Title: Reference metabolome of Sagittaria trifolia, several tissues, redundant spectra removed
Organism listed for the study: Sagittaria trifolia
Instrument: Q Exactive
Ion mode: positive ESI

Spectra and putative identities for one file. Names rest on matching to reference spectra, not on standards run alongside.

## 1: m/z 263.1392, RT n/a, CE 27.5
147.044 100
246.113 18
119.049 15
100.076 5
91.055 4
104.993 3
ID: Composition C14H19N2O3+; not identified further. Confidence 0.96.
Peak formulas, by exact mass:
- 246.113: C14H16NO3+ loss of NH3
- 147.044: C9H7O2+
- 119.049: C8H7O+
- 100.076: C5H10NO+

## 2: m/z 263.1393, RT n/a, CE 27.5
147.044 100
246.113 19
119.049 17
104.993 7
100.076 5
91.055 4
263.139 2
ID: Composition C14H19N2O3+; not identified further. Confidence 0.96.
Peak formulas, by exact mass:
- 263.139: precursor
- 246.113: C14H16NO3+ loss of NH3
- 147.044: C9H7O2+
- 119.049: C8H7O+
- 100.076: C5H10NO+
- 91.055: C7H7+

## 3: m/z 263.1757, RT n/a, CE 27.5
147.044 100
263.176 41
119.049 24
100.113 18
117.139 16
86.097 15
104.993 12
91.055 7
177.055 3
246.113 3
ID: C15H23N2O2+; most likely C15H22N2O2 as [M+H]+. No structure assigned. Confidence 0.97.
Peak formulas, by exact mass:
- 263.176: precursor
- 147.044: C9H7O2+
- 119.049: C8H7O+
- 117.139: C6H17N2+
- 100.113: C6H14N+
- 91.055: C7H7+
- 86.097: C5H12N+
Structure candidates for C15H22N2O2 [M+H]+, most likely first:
- CNCCCCCNC(=O)C=Cc1ccc(O)cc1 (in silico): 10%
- N-(6-aminohexyl)-3-(4-hydroxyphenyl)prop-2-enamide, NCCCCCCNC(=O)C=Cc1ccc(O)cc1 (in silico): 4%
- CN(CCCCCN)C(=O)C=Cc1ccc(O)cc1 (in silico): 3%
- not listed: 83%

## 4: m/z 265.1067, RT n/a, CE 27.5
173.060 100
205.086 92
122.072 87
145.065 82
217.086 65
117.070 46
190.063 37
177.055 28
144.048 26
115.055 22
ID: Composition C14H17O5+; not identified further. Confidence 0.98.
Peak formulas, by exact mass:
- 217.086: C13H13O3+ loss of CH4O2
- 205.086: C12H13O3+ loss of C2H4O2
- 190.063: C11H10O3+•
- 177.055: C10H9O3+ loss of C4H8O2
- 173.060: C11H9O2+ loss of C3H8O3
- 145.065: C10H9O+
- 117.070: C9H9+
- 115.055: C9H7+

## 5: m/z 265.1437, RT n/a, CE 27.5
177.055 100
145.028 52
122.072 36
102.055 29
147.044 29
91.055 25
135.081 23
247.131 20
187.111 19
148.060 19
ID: C15H21O4+; most likely C15H20O4 as [M+H]+. No structure assigned. Confidence 1.00.
Peak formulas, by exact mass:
- 187.111: C13H15O+ loss of C2H6O3
- 177.055: C10H9O3+ loss of C5H12O
- 147.044: C9H7O2+
- 145.028: C9H5O2+
- 135.081: C9H11O+
- 91.055: C7H7+

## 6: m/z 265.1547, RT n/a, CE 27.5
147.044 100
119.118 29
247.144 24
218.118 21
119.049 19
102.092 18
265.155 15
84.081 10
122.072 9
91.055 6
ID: C14H21N2O3+; most likely C14H20N2O3 as [M+H]+. No structure assigned. Confidence 0.96.
Peak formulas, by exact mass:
- 265.155: precursor
- 247.144: C14H19N2O2+ loss of H2O
- 218.118: C13H16NO2+ loss of CH5NO
- 147.044: C9H7O2+
- 119.118: C5H15N2O+
- 119.049: C8H7O+
- 102.092: C5H12NO+
- 91.055: C7H7+
- 84.081: C5H10N+
Structure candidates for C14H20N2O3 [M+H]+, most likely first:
- NCCC(O)CCNC(=O)C=Cc1ccc(O)cc1 (in silico): 11%
- not listed: 89%

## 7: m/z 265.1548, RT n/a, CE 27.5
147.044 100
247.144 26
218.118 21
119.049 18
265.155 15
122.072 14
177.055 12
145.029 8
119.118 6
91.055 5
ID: C14H21N2O3+; most likely C14H20N2O3 as [M+H]+. No structure assigned. Class: Cinnamic acids and derivatives. Confidence 0.96.
Peak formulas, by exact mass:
- 265.155: precursor
- 247.144: C14H19N2O2+ loss of H2O
- 218.118: C13H16NO2+ loss of CH5NO
- 177.055: C10H9O3+ loss of C4H12N2
- 147.044: C9H7O2+
- 145.029: C9H5O2+
- 119.118: C5H15N2O+
- 119.049: C8H7O+
- 91.055: C7H7+
Structure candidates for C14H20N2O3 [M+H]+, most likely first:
- NCCC(O)CCNC(=O)C=Cc1ccc(O)cc1 (in silico): 11%
- not listed: 89%

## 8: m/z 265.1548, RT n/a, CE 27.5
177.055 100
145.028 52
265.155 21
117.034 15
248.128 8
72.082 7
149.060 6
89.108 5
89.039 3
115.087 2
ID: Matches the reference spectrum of Feruloylputrescine. Formula C14H20N2O3, ion [M+H]+, structure COc1cc(C=CC(=O)NCCCCN)ccc1O. Isomers are not excluded. Class: Cinnamic acids and derivatives.
Peak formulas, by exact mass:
- 265.155: precursor
- 248.128: C14H18NO3+ loss of NH3
- 177.055: C10H9O3+ feruloyl acylium
- 149.060: C9H9O2+
- 145.028: C9H5O2+
- 117.034: C8H5O+
- 115.087: C5H11N2O+
- 89.108: C4H13N2+
- 89.039: C7H5+
- 72.082: C4H10N+

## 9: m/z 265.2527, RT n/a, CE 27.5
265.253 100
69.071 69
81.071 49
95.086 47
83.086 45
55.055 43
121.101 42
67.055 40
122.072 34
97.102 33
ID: C18H33O+; most likely C18H34O2 as [M+H-H2O]+. No structure assigned. Class: Fatty Acyls. Confidence 0.92.
Peak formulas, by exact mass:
- 265.253: precursor
- 121.101: C9H13+
- 97.102: C7H13+
- 95.086: C7H11+
- 83.086: C6H11+
- 81.071: C6H9+
- 69.071: C5H9+
- 67.055: C5H7+
- 55.055: C4H7+

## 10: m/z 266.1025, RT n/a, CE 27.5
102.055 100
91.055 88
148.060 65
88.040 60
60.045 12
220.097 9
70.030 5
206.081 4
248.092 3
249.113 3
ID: C13H16NO5+; most likely C13H15NO5 as [M+H]+. No structure assigned. Class: Carboxylic acids and derivatives. Confidence 0.99.
Peak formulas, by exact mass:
- 220.097: C12H14NO3+ loss of CH2O2
- 148.060: C5H10NO4+
- 102.055: C4H8NO2+
- 91.055: C7H7+
- 88.040: C3H6NO2+
- 70.030: C3H4NO+
- 60.045: C2H6NO+

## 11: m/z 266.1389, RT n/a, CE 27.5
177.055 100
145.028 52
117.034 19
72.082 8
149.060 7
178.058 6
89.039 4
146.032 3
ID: Composition C14H20NO4+; not identified further. Class: Cinnamic acids and derivatives. Confidence 1.00.
Peak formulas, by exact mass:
- 177.055: C10H9O3+ loss of C4H11NO
- 149.060: C9H9O2+
- 145.028: C9H5O2+
- 117.034: C8H5O+
- 72.082: C4H10N+

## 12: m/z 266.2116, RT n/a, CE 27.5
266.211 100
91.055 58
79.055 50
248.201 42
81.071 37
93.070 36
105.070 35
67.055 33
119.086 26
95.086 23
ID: Composition C16H28NO2+; not identified further. Confidence 1.00.
Peak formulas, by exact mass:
- 266.211: precursor
- 248.201: C16H26NO+ loss of H2O
- 119.086: C9H11+
- 105.070: C8H9+
- 95.086: C7H11+
- 93.070: C7H9+
- 91.055: C7H7+
- 81.071: C6H9+
- 79.055: C6H7+
- 67.055: C5H7+

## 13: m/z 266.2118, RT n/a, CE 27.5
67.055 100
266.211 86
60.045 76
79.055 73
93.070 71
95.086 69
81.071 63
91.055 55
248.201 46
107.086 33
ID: Composition C16H28NO2+; not identified further. Confidence 1.00.
Peak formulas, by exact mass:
- 266.211: precursor
- 248.201: C16H26NO+ loss of H2O
- 107.086: C8H11+
- 95.086: C7H11+
- 93.070: C7H9+
- 91.055: C7H7+
- 81.071: C6H9+
- 79.055: C6H7+
- 67.055: C5H7+
- 60.045: C2H6NO+

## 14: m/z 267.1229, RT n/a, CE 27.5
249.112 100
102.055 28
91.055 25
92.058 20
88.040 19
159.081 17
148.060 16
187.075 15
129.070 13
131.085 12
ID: Composition C14H19O5+; not identified further. Confidence 0.98.
Peak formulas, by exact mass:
- 249.112: C14H17O4+ loss of H2O
- 187.075: C12H11O2+ loss of C2H8O3
- 159.081: C11H11O+
- 131.085: C10H11+
- 129.070: C10H9+
- 91.055: C7H7+

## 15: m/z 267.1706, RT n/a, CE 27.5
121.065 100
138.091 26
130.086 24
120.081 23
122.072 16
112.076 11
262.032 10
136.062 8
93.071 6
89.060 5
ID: C14H23N2O3+; most likely C14H22N2O3 as [M+H]+. No structure assigned. Confidence 0.92.
Peak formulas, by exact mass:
- 138.091: C8H12NO+
- 130.086: C6H12NO2+
- 121.065: C8H9O+
- 120.081: C8H10N+
- 112.076: C6H10NO+
- 93.071: C7H9+

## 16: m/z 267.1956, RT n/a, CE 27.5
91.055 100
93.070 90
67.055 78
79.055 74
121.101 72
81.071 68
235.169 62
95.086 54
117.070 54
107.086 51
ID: Composition C16H27O3+; not identified further. Confidence 1.00.
Peak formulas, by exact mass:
- 235.169: C15H23O2+ loss of CH4O
- 121.101: C9H13+
- 117.070: C9H9+
- 107.086: C8H11+
- 95.086: C7H11+
- 93.070: C7H9+
- 91.055: C7H7+
- 81.071: C6H9+
- 79.055: C6H7+
- 67.055: C5H7+

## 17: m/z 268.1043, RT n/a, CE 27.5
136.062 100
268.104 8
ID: Composition C10H14N5O4+; not identified further. Confidence 0.96.
Peak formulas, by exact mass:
- 268.104: precursor
- 136.062: C5H6N5+
Structure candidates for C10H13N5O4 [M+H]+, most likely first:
- 2-(hydroxymethyl)-5-(2-imino-1H-purin-9-yl)oxolane-3,4-diol, N=c1nc2c(c[nH]1)ncn2C1OC(CO)C(O)C1O: 25%
- Adenosine, Nc1ncnc2c1ncn2C1OC(CO)C(O)C1O: 9%
- 2-(6-aminopurin-9-yl)-5-methoxyoxolane-3,4-diol, COC1OC(n2cnc3c(N)ncnc32)C(O)C1O: 9%
- not listed: 57%

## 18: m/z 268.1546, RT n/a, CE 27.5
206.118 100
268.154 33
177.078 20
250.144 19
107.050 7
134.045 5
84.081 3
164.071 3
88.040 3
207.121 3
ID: Best ion formula, uncertain: C14H22NO4+. Confidence 0.67.
Peak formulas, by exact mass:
- 268.154: precursor
- 250.144: C14H20NO3+ loss of H2O
- 206.118: C12H16NO2+ loss of C2H6O2
- 177.078: C10H11NO2+•
- 134.045: C4H8NO4+
- 107.050: C7H7O+

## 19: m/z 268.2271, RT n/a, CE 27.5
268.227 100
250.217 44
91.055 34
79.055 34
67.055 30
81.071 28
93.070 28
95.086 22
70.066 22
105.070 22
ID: Composition C16H30NO2+; not identified further. Confidence 1.00.
Peak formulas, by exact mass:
- 268.227: precursor
- 250.217: C16H28NO+ loss of H2O
- 105.070: C8H9+
- 95.086: C7H11+
- 93.070: C7H9+
- 91.055: C7H7+
- 81.071: C6H9+
- 79.055: C6H7+
- 70.066: C4H8N+
- 67.055: C5H7+

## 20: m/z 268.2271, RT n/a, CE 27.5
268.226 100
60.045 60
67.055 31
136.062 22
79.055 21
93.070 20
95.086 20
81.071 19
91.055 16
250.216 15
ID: Composition C16H30NO2+; not identified further. Confidence 0.99.
Peak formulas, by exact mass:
- 268.226: precursor
- 250.216: C16H28NO+ loss of H2O
- 95.086: C7H11+
- 93.070: C7H9+
- 91.055: C7H7+
- 81.071: C6H9+
- 79.055: C6H7+
- 67.055: C5H7+
- 60.045: C2H6NO+

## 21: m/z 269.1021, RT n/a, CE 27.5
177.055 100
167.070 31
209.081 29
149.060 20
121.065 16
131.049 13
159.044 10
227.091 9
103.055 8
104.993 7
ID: C13H17O6+; most likely C13H16O6 as [M+H]+. No structure assigned. Confidence 0.95.
Peak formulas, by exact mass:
- 227.091: C11H15O5+ loss of C2H2O
- 209.081: C11H13O4+ loss of C2H4O2
- 177.055: C10H9O3+ loss of C3H8O3
- 167.070: C9H11O3+
- 159.044: C10H7O2+
- 149.060: C9H9O2+
- 131.049: C9H7O+
- 121.065: C8H9O+
- 103.055: C8H7+

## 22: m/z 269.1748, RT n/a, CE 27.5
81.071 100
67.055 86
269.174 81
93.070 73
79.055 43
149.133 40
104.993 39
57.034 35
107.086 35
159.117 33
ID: Composition C15H25O4+; not identified further. Confidence 1.00.
Peak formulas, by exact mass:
- 269.174: precursor
- 159.117: C12H15+
- 149.133: C11H17+
- 107.086: C8H11+
- 93.070: C7H9+
- 81.071: C6H9+
- 79.055: C6H7+
- 67.055: C5H7+
- 57.034: C3H5O+

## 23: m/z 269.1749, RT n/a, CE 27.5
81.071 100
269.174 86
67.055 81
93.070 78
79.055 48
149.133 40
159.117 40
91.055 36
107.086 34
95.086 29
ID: Composition C15H25O4+; not identified further. Confidence 1.00.
Peak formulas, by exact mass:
- 269.174: precursor
- 159.117: C12H15+
- 149.133: C11H17+
- 107.086: C8H11+
- 95.086: C7H11+
- 93.070: C7H9+
- 91.055: C7H7+
- 81.071: C6H9+
- 79.055: C6H7+
- 67.055: C5H7+

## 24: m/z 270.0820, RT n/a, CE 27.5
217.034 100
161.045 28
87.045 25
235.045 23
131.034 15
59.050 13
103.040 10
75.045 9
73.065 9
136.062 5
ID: C8H16NO9+; most likely C8H12O9 as [M+NH4]+. No structure assigned. Confidence 0.91.
Peak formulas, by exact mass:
- 235.045: C8H11O8+ loss of H2O + NH3
- 217.034: C8H9O7+ loss of 2 H2O + NH3
- 161.045: C6H9O5+
- 131.034: C5H7O4+
- 103.040: C4H7O3+
- 87.045: C4H7O2+
- 75.045: C3H7O2+
- 73.065: C4H9O+
- 59.050: C3H7O+

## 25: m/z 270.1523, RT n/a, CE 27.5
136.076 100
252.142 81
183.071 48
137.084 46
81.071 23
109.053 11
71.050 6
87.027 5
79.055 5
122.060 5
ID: C14H24NO2S+; most likely C14H23NO2S as [M+H]+. No structure assigned. Confidence 0.84.
Peak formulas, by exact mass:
- 252.142: C14H22NOS+ loss of H2O
- 183.071: C9H13NOS+•
- 137.084: C8H11NO+•
- 136.076: C8H10NO+
- 122.060: C7H8NO+
- 109.053: C6H7NO+•
- 87.027: C4H7S+
- 81.071: C6H9+
- 79.055: C6H7+
- 71.050: C4H7O+

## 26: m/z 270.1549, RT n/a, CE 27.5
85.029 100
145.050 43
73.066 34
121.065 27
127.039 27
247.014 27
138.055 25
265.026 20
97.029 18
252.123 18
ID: Composition C10H24NO7+; not identified further. Confidence 1.00.
Peak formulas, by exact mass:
- 145.050: C6H9O4+
- 127.039: C6H7O3+
- 121.065: C8H9O+
- 97.029: C5H5O2+
- 85.029: C4H5O2+
- 73.066: C4H9O+

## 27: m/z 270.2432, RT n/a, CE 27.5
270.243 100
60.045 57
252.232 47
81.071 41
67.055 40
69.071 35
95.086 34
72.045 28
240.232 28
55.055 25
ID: Composition C16H32NO2+; not identified further. Confidence 0.98.
Peak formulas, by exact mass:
- 270.243: precursor
- 252.232: C16H30NO+ loss of H2O
- 240.232: C15H30NO+ loss of CH2O
- 95.086: C7H11+
- 81.071: C6H9+
- 72.045: C3H6NO+
- 69.071: C5H9+
- 67.055: C5H7+
- 60.045: C2H6NO+
- 55.055: C4H7+

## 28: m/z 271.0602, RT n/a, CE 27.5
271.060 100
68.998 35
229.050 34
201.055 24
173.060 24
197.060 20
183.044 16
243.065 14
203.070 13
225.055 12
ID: Composition C15H11O5+; not identified further. Confidence 1.00.
Peak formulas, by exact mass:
- 271.060: precursor
- 243.065: C14H11O4+ loss of CO
- 229.050: C13H9O4+ loss of C2H2O
- 225.055: C14H9O3+ loss of CH2O2
- 201.055: C12H9O3+ loss of C3H2O2
- 197.060: C13H9O2+ loss of C2H2O3
- 183.044: C12H7O2+ loss of C3H4O3
- 173.060: C11H9O2+ loss of C4H2O3
- 68.998: C3HO2+

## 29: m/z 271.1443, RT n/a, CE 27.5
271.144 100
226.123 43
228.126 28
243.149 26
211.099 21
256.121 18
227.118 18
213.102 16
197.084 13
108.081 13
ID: C16H19N2O2+; most likely C16H18N2O2 as [M+H]+. No structure assigned. Confidence 0.90.
Peak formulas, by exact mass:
- 271.144: precursor
- 256.121: C15H16N2O2+•
- 243.149: C15H19N2O+ loss of CO
- 228.126: C14H16N2O+•
- 227.118: C14H15N2O+ loss of C2H4O
- 226.123: C15H16NO+ loss of CH3NO
- 213.102: C13H13N2O+ loss of C3H6O
- 211.099: C14H13NO+•
- 197.084: C13H11NO+•
- 108.081: C7H10N+

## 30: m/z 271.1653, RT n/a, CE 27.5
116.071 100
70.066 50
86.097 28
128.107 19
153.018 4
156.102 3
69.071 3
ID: C13H23N2O4+; most likely C13H22N2O4 as [M+H]+. No structure assigned. Class: Carboxylic acids and derivatives. Confidence 0.99.
Peak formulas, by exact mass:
- 128.107: C7H14NO+
- 116.071: C5H10NO2+
- 86.097: C5H12N+
- 70.066: C4H8N+
Structure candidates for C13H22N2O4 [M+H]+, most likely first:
- CC(=O)NC(CC(C)C)C(=O)N1CCCC1C(=O)O: 10%
- CCC(C)C(NC(C)=O)C(=O)N1CCCC1C(=O)O (in silico): 7%
- not listed: 83%

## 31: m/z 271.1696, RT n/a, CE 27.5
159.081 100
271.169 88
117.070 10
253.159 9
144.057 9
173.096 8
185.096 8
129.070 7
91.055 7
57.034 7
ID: Composition C18H23O2+; not identified further. Confidence 1.00.
Peak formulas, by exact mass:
- 271.169: precursor
- 253.159: C18H21O+ loss of H2O
- 185.096: C13H13O+ loss of C5H10O
- 173.096: C12H13O+ loss of C6H10O
- 159.081: C11H11O+
- 129.070: C10H9+
- 117.070: C9H9+
- 91.055: C7H7+
- 57.034: C3H5O+

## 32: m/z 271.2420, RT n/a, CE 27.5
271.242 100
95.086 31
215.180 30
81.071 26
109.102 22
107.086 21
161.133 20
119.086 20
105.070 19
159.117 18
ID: Composition C20H31+; not identified further. Confidence 1.00.
Peak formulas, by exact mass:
- 271.242: precursor
- 215.180: C16H23+ loss of C4H8
- 161.133: C12H17+
- 159.117: C12H15+
- 119.086: C9H11+
- 109.102: C8H13+
- 107.086: C8H11+
- 105.070: C8H9+
- 95.086: C7H11+
- 81.071: C6H9+

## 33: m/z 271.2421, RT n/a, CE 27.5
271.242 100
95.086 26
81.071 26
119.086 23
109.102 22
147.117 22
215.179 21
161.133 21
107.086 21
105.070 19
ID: Composition C20H31+; not identified further. Confidence 1.00.
Peak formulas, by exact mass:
- 271.242: precursor
- 215.179: C16H23+ loss of C4H8
- 161.133: C12H17+
- 147.117: C11H15+
- 119.086: C9H11+
- 109.102: C8H13+
- 107.086: C8H11+
- 105.070: C8H9+
- 95.086: C7H11+
- 81.071: C6H9+

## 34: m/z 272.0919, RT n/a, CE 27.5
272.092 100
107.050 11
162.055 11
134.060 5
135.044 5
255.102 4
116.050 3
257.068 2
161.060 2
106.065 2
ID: C15H14NO4+; most likely C15H13NO4 as [M+H]+. No structure assigned. Confidence 0.91.
Peak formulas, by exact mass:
- 272.092: precursor
- 257.068: C14H11NO4+•
- 162.055: C9H8NO2+
- 161.060: C10H9O2+
- 135.044: C8H7O2+
- 134.060: C8H8NO+
- 116.050: C8H6N+
- 107.050: C7H7O+
- 106.065: C7H8N+
Structure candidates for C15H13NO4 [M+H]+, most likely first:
- Oc1ccc(C2=NCCc3cc(O)c(O)cc32)cc1O (in silico): 12%
- not listed: 88%

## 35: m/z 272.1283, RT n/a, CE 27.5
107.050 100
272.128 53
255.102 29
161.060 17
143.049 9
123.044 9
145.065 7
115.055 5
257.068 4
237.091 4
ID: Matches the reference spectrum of Higenamine. Formula C16H17NO3, ion [M+H]+, structure C1CNC(Cc2ccc(O)cc2)c2cc(O)c(O)cc21. Stereochemistry is not determined.
Peak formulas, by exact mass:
- 272.128: precursor
- 255.102: C16H15O3+ loss of NH3
- 237.091: C16H13O2+ loss of H2O + NH3
- 161.060: C10H9O2+
- 145.065: C10H9O+
- 143.049: C10H7O+
- 123.044: C7H7O2+
- 115.055: C9H7+
- 107.050: C7H7O+ hydroxybenzyl

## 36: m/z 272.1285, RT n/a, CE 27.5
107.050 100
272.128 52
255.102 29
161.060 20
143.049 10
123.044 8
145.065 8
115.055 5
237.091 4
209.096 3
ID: [M+H]+ of Higenamine (C16H17NO3); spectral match. Oc1ccc(CC2NCCc3cc(O)c(O)cc32)cc1 No standard was run, so an isomer is possible.
Peak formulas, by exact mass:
- 272.128: precursor
- 255.102: C16H15O3+ loss of NH3
- 237.091: C16H13O2+ loss of H2O + NH3
- 209.096: C15H13O+ loss of CH5NO2
- 161.060: C10H9O2+
- 145.065: C10H9O+
- 143.049: C10H7O+
- 123.044: C7H7O2+
- 115.055: C9H7+
- 107.050: C7H7O+ hydroxybenzyl

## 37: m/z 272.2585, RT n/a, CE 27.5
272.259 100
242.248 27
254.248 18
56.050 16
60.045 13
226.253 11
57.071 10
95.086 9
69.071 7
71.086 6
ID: Composition C16H34NO2+; not identified further. Class: Organooxygen compounds. Confidence 1.00.
Peak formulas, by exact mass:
- 272.259: precursor
- 254.248: C16H32NO+ loss of H2O
- 242.248: C15H32NO+ loss of CH2O
- 226.253: C15H32N+ loss of CH2O2
- 95.086: C7H11+
- 71.086: C5H11+
- 69.071: C5H9+
- 60.045: C2H6NO+
- 57.071: C4H9+
- 56.050: C3H6N+

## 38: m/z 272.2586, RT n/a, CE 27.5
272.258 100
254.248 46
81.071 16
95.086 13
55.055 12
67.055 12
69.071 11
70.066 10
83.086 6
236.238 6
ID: C16H34NO2+; most likely C16H33NO2 as [M+H]+. No structure assigned. Confidence 0.92.
Peak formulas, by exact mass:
- 272.258: precursor
- 254.248: C16H32NO+ loss of H2O
- 236.238: C16H30N+ loss of 2 H2O
- 95.086: C7H11+
- 83.086: C6H11+
- 81.071: C6H9+
- 70.066: C4H8N+
- 69.071: C5H9+
- 67.055: C5H7+
- 55.055: C4H7+
Structure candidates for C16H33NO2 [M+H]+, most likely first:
- CCC(O)CCCCCCCC1CCC(O)C(C)N1 (in silico): 13%
- CC(O)CCCCCCCCC1CCC(O)C(C)N1 (in silico): 5%
- not listed: 82%
